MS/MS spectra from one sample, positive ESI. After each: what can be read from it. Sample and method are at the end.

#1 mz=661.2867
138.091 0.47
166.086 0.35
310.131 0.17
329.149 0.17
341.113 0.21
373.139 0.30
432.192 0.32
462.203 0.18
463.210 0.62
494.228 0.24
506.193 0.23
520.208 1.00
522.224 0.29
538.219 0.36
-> Ion C35H41N4O9+, likely [M+H]+ of C35H40N4O9; structure open. Class: Tetrapyrroles and derivatives. RT = 356 s.
Peaks: 538.219 C28H32N3O8+ loss of C7H9NO; 522.224 C28H32N3O7+ loss of C7H9NO2; 520.208 C28H30N3O7+ loss of C7H11NO2; 506.193 C27H28N3O7+ loss of C8H13NO2; 494.228 C27H32N3O6+ loss of C8H9NO3; 463.210 C26H29N3O5+•; 462.203 C26H28N3O5+ loss of C9H13NO4; 432.192 C25H26N3O4+; 373.139 C19H21N2O6+; 341.113 C18H17N2O5+; 329.149 C18H21N2O4+; 310.131 C18H18N2O3+•; 166.086 C9H12NO2+; 138.091 C8H12NO+

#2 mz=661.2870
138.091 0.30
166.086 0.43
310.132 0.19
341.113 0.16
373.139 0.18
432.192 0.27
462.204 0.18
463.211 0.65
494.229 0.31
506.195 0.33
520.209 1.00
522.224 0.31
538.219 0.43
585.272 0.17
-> Ion C35H41N4O9+, likely [M+H]+ of C35H40N4O9; structure open. Class: Tetrapyrroles and derivatives. RT = 357 s.
Peaks: 585.272 C33H37N4O6+ loss of C2H4O3; 538.219 C28H32N3O8+ loss of C7H9NO; 522.224 C28H32N3O7+ loss of C7H9NO2; 520.209 C28H30N3O7+ loss of C7H11NO2; 506.195 C29H30O8+•; 494.229 C27H32N3O6+ loss of C8H9NO3; 462.204 C26H28N3O5+ loss of C9H13NO4; 432.192 C25H26N3O4+; 373.139 C19H21N2O6+; 341.113 C18H17N2O5+; 310.132 C18H18N2O3+•; 166.086 C9H12NO2+; 138.091 C8H12NO+

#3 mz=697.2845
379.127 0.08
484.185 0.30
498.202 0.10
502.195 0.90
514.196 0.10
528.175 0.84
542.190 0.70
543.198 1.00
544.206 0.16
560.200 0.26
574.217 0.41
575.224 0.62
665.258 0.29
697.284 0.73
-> Ion C36H42N4NaO9+, likely [M+Na]+ of C36H42N4O9; structure open. Class: Tetrapyrroles and derivatives. RT = 357 s.
Peaks: 697.284 C36H42N4NaO9+ (precursor); 665.258 C35H38N4NaO8+ loss of CH4O; 574.217 C29H33N3NaO8+ loss of C7H9NO; 560.200 C28H31N3NaO8+ loss of C8H11NO; 544.206 C28H31N3NaO7+ loss of C8H11NO2; 543.198 C28H30N3NaO7+•; 542.190 C28H29N3NaO7+ loss of C8H13NO2; 528.175 C27H27N3NaO7+ loss of C9H15NO2; 514.196 C27H29N3NaO6+ loss of C9H13NO3; 502.195 C26H29N3NaO6+ loss of C10H13NO3; 498.202 C29H28N3O5+ loss of C7H14NNaO4; 484.185 C26H27N3NaO5+; 379.127 C19H20N2NaO5+

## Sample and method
Species named by the depositors: Viridiplantae
Instrument: Orbitrap Fusion
Setting: botanical garden, adult live plants
Study: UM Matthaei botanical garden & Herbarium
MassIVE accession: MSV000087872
